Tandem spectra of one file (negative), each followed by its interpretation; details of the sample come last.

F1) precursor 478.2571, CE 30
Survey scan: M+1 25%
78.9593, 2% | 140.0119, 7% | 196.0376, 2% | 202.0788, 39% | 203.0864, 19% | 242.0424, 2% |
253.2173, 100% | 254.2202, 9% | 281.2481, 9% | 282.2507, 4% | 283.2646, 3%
Likely formula C22H42NO8P ([M-H]-, ion C22H41NO8P-). Class: Glycerophospholipids. Confidence 0.86. It comes off at 145 s.
Candidates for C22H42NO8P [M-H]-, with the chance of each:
- CCCCCCC=CCCCCCCCC(=O)OCC(COP(=O)(O)OCCN)OC=O (in silico) (0.09)
- CCCCCCC=CCCCCCCCC(=O)OC(COC=O)COP(=O)(O)OCCN (in silico) (0.06)
- none of these (0.85)
Peaks:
- 140.0119: C2H7NO4P-
- 253.2173: C16H29O2-
- 281.2481: C18H33O2-

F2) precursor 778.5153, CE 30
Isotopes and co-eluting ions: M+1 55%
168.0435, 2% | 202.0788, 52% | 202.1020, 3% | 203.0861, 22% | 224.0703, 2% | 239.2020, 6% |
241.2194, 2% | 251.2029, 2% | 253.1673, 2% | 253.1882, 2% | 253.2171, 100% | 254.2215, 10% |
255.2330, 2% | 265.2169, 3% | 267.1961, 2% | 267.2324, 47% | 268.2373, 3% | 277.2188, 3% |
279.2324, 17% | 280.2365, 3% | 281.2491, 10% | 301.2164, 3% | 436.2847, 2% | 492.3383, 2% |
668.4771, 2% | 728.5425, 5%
Ion formula probably C41H78ClNO8P-. It comes off at 146 s.
Peaks:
- 239.2020: C15H27O2-
- 253.2171: C16H29O2-
- 267.2324: C17H31O2-
- 279.2324: C18H31O2-
- 281.2491: C18H33O2-

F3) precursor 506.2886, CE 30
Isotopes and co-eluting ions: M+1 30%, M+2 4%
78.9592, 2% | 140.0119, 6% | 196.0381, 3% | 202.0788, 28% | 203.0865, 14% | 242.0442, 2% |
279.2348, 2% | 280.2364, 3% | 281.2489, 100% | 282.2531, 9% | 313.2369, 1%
Likely formula C24H46NO8P ([M-H]-, ion C24H45NO8P-). Class: Glycerophospholipids. Confidence 0.95. It comes off at 147 s.
Candidates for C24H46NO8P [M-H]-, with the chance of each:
- CCCCCCCCC=CCCCCCCCC(=O)OCC(COP(=O)(O)OCCN)OC=O (in silico) (0.15)
- CCCCCCCCC=CCCCCCCCC(=O)OC(COC=O)COP(=O)(O)OCCN (in silico) (0.08)
- none of these (0.77)
Peaks:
- 140.0119: C2H7NO4P-
- 281.2489: C18H33O2-

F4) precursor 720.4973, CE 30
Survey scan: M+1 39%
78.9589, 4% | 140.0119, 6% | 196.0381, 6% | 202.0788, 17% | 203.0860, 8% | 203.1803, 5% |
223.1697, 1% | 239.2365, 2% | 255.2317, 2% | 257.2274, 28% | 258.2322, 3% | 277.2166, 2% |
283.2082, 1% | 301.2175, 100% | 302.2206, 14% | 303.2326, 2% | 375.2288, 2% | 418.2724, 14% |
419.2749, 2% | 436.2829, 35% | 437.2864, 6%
Likely formula C41H72NO7P ([M-H]-, ion C41H71NO7P-). Class: Glycerophospholipids. Confidence 0.98. It comes off at 154 s.
Peaks:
- 140.0119: C2H7NO4P-
- 196.0381: C5H11NO5P-
- 203.1803: C15H23-
- 257.2274: C19H29-
- 301.2175: C20H29O2-
- 418.2724: C21H41NO5P-
- 436.2829: C21H43NO6P-

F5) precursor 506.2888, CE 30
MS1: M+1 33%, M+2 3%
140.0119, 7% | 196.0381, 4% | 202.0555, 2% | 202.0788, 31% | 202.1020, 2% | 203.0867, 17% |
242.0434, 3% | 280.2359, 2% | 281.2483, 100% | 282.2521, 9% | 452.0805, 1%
Likely formula C24H46NO8P ([M-H]-, ion C24H45NO8P-). Class: Glycerophospholipids. Confidence 0.95. It comes off at 157 s.
Candidates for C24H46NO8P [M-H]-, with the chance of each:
- CCCCCCCCC=CCCCCCCCC(=O)OCC(COP(=O)(O)OCCN)OC=O (in silico) (0.15)
- CCCCCCCCC=CCCCCCCCC(=O)OC(COC=O)COP(=O)(O)OCCN (in silico) (0.08)
- none of these (0.77)
Peaks:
- 140.0119: C2H7NO4P-
- 281.2483: C18H33O2-

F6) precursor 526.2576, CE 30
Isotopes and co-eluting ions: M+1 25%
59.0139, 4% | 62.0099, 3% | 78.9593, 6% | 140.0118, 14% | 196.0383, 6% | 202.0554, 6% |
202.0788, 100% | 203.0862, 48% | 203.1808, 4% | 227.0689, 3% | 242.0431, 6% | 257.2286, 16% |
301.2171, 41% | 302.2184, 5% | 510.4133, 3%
Likely formula C26H42NO8P ([M-H]-, ion C26H41NO8P-). Class: Glycerophospholipids. Confidence 0.83. It comes off at 162 s.
Candidates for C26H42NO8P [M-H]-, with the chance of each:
- CCC=CCC=CCC=CCC=CCC=CCCCC(=O)OC(COC=O)COP(=O)(O)OCCN (in silico) (0.09)
- CCC=CCC=CCC=CCC=CCC=CCCCC(=O)OCC(COP(=O)(O)OCCN)OC=O (in silico) (0.07)
- none of these (0.84)
Peaks:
- 59.0139: C2H3O2-
- 78.9593: O3P-
- 140.0118: C2H7NO4P-
- 196.0383: C5H11NO5P-
- 203.1808: C15H23-
- 242.0431: C6H13NO7P-
- 301.2171: C20H29O2-

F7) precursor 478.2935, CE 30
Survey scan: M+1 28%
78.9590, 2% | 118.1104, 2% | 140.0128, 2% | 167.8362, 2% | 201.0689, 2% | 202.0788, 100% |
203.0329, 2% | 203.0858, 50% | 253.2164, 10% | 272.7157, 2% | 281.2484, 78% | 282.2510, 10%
lysophosphatidylethanolamine; LPE 18:1; C23H46NO7P; [M-H]-. It comes off at 191 s.
Peaks:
- 253.2164: C16H29O2-
- 281.2484: C18H33O2-

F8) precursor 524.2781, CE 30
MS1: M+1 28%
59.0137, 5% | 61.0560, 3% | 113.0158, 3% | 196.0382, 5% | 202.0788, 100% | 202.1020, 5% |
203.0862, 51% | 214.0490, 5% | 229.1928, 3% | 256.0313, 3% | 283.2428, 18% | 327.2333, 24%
Level 3: LPE 22:6 | C27H44NO7P | [M-H]-. It comes off at 194 s.
Peaks:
- 59.0137: C2H3O2-
- 196.0382: C5H11NO5P-
- 214.0490: C5H13NO6P-
- 283.2428: C21H31-
- 327.2333: C22H31O2-

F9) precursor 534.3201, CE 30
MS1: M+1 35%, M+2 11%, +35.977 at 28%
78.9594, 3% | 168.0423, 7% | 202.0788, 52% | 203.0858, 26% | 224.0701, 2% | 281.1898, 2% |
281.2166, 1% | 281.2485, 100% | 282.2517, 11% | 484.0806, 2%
Likely formula C26H50NO8P ([M-H]-, ion C26H49NO8P-). Class: Glycerophospholipids. Confidence 0.73. It comes off at 197 s.
Candidates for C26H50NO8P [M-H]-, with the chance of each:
- CCCCCCCCC=CCCCCCCCC(=O)OCC(COP(=O)(O)OCCN(C)C)OC=O (in silico) (0.07)
- CCCCCCCCC=CCCCCCCCC(=O)OC(COC=O)COP(=O)(O)OCCN(C)C (in silico) (0.05)
- none of these (0.88)
Peaks:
- 168.0423: C4H11NO4P-
- 281.2485: C18H33O2-

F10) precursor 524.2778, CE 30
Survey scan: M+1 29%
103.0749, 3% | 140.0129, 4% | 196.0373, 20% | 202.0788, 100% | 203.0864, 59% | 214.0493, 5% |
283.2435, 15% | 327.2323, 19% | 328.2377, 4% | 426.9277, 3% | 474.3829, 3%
lysophosphatidylethanolamine; LPE 22:6; C27H44NO7P; [M-H]-. Double-bond position and branching are not determined. It comes off at 199 s.
Peaks:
- 196.0373: C5H11NO5P-
- 214.0493: C5H13NO6P-
- 283.2435: C21H31-
- 327.2323: C22H31O2-

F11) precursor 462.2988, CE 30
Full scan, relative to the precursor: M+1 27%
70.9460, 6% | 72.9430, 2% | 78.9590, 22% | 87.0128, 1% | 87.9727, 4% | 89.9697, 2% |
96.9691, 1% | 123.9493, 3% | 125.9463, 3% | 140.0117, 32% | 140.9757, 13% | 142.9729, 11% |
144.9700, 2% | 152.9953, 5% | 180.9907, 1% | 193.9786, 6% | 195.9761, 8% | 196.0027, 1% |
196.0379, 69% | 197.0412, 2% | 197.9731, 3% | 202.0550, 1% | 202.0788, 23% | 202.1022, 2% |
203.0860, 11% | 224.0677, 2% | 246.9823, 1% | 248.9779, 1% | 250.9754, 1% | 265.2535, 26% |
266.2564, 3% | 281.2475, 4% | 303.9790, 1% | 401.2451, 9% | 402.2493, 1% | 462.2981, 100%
Ion formula C23H45NO6P-; adduct and structure open. Class: Glycerophospholipids. Confidence 0.99. It comes off at 203 s.
Peaks:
- 78.9590: O3P-
- 140.0117: C2H7NO4P-
- 152.9953: C3H6O5P-
- 196.0379: C5H11NO5P-
- 265.2535: C18H33O-
- 281.2475: C18H33O2-
- 401.2451: C21H38O5P- loss of C2H7NO
- 462.2981: C23H45NO6P- (precursor)

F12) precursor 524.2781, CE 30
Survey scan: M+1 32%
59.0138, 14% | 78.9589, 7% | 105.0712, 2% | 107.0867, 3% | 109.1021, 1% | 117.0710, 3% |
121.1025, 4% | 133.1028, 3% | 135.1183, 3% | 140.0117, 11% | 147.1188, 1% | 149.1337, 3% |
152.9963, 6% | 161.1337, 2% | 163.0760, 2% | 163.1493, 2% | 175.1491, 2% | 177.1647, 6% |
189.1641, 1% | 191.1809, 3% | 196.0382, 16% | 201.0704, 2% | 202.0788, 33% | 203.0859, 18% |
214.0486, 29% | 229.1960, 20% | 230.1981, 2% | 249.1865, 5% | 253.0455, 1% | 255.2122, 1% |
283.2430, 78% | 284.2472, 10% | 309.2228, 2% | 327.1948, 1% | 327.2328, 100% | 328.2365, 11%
Level 3: LPE 22:6 | C27H44NO7P | [M-H]-. Double-bond position and branching are not determined. It comes off at 205 s.
Peaks:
- 59.0138: C2H3O2-
- 78.9589: O3P-
- 121.1025: C9H13-
- 140.0117: C2H7NO4P-
- 152.9963: C3H6O5P-
- 177.1647: C13H21-
- 196.0382: C5H11NO5P-
- 214.0486: C5H13NO6P-
- 229.1960: C17H25-
- 249.1865: C16H25O2-
- 283.2430: C21H31-
- 327.2328: C22H31O2-

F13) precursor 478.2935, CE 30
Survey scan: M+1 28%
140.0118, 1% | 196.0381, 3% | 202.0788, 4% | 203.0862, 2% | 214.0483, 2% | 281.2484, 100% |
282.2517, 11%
LPE 18:1, C23H46NO7P, [M-H]-; lysophosphatidylethanolamine by its class-specific fragments. The chain is known only by its carbons and double bonds. It comes off at 205 s.
Peaks:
- 281.2484: C18H33O2-

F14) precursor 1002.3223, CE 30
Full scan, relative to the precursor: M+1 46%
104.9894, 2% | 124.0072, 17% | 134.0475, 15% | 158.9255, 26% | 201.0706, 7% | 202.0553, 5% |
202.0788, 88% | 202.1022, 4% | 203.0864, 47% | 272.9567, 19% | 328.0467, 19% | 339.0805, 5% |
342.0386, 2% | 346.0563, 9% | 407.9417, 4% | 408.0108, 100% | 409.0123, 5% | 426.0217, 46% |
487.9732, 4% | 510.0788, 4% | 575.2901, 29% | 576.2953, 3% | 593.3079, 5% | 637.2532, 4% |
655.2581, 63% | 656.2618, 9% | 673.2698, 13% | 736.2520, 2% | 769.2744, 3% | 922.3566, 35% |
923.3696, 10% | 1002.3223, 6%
Ion formula C37H63N7O17P3S-; adduct and structure open. Class: Fatty Acyls. Confidence 0.98. It comes off at 255 s.
Peaks:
- 134.0475: C5H4N5-
- 202.1022: C8H16N3OS-
- 922.3566: C37H62N7O14P2S- loss of HPO3
- 1002.3223: C37H63N7O17P3S- (precursor)

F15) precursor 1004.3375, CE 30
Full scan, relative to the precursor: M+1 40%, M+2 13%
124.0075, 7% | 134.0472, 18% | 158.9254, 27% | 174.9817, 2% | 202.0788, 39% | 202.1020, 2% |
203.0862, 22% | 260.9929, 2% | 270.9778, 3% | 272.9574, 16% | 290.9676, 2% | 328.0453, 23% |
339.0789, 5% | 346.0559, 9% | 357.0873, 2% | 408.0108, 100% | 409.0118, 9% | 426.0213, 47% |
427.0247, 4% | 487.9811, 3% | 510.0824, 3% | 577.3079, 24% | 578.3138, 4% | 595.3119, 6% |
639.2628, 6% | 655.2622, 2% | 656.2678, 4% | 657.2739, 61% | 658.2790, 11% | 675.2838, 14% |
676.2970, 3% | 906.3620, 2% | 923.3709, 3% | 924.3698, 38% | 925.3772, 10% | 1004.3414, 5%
Ion formula C37H65N7O17P3S-; adduct and structure open. Class: Fatty Acyls. Confidence 0.97. It comes off at 256 s.
Peaks:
- 134.0472: C5H4N5-
- 924.3698: C37H64N7O14P2S- loss of HPO3
- 1004.3414: C37H65N7O17P3S- (precursor)

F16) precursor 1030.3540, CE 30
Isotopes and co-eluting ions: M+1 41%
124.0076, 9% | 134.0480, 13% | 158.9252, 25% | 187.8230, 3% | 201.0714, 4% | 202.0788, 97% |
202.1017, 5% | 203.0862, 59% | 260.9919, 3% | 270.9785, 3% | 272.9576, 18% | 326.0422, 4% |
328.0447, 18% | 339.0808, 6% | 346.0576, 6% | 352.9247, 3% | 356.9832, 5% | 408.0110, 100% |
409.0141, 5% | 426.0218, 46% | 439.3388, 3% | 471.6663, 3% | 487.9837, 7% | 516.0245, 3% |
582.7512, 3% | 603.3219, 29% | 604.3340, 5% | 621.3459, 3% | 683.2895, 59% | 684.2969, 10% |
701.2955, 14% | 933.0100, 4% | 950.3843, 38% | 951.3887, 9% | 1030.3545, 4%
Ion formula C39H67N7O17P3S-; adduct and structure open. Class: Fatty Acyls. Confidence 1.00. It comes off at 258 s.
Peaks:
- 950.3843: C39H66N7O14P2S- loss of HPO3
- 1030.3545: C39H67N7O17P3S- (precursor)

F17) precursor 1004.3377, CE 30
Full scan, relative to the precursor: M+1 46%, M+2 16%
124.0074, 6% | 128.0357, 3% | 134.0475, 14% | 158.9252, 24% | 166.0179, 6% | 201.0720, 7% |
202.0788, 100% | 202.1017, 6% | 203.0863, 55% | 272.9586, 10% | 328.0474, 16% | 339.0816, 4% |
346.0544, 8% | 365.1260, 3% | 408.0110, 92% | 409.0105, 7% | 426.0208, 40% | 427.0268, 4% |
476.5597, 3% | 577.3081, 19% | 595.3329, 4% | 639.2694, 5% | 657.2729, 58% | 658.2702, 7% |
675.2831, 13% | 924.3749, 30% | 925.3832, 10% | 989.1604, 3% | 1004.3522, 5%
[M-H]- of C37H66N7O17P3S: Palmityl-CoA, CCCCCCCCCCCCCCCC(=O)SCCNC(=O)CCNC(=O)C(O)C(C)(C)COP(=O)(O)OP(=O)(O)OCC1OC(n2cnc3c(N)ncnc32)C(O)C1OP(=O)(O)O, or an isomer much like it. Class: Fatty Acyls. Confidence 0.92. It comes off at 261 s.
Candidates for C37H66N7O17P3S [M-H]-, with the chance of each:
- Palmityl-CoA, CCCCCCCCCCCCCCCC(=O)SCCNC(=O)CCNC(=O)C(O)C(C)(C)COP(=O)(O)OP(=O)(O)OCC1OC(n2cnc3c(N)ncnc32)C(O)C1OP(=O)(O)O (0.11)
- methylpentadecanoyl-CoA, CCCCCCCCCCCCCC(C)C(=O)SCCNC(=O)CCNC(=O)C(O)C(C)(C)COP(=O)(O)OP(=O)(O)OCC1OC(n2cnc3c(N)ncnc32)C(O)C1OP(=O)(O)O (0.05)
- none of these (0.84)
Peaks:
- 134.0475: C5H4N5-
- 924.3749: C37H64N7O14P2S- loss of HPO3

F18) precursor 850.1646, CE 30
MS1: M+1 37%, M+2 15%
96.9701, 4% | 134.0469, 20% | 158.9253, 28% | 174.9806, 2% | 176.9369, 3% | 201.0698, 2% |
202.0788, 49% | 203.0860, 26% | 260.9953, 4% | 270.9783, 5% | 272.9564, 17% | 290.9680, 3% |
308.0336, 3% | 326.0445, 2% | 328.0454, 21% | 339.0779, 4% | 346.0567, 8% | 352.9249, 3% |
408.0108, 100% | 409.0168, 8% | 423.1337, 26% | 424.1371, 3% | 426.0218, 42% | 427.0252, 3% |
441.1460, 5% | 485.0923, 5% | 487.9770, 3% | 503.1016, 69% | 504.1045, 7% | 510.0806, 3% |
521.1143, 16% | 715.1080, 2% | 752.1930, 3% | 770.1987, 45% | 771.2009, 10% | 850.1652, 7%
Ion formula C26H43N7O17P3S-; adduct and structure open. Class: Fatty Acyls. Confidence 0.99. It comes off at 278 s.
Peaks:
- 134.0469: C5H4N5-
- 770.1987: C26H42N7O14P2S- loss of HPO3
- 850.1652: C26H43N7O17P3S- (precursor)

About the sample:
MS platform: Thermo Orbitrap Exploris 120
Preparation in this study: Cells scraped in cold 80% methanol, sonicated, dried under nitrogen, reconstituted; HILIC (BEH Amide) negative-mode Orbitrap Exploris 120, m/z 70-1050, MS2 HCD; pooled QC injected every 10 runs.
Run type: pooled QC
This injection: material: Tumor cells; chromatography: HILIC; ACQUITY UPLC BEH Amide (150 x 2.1 mm, 1.7 μm)
Data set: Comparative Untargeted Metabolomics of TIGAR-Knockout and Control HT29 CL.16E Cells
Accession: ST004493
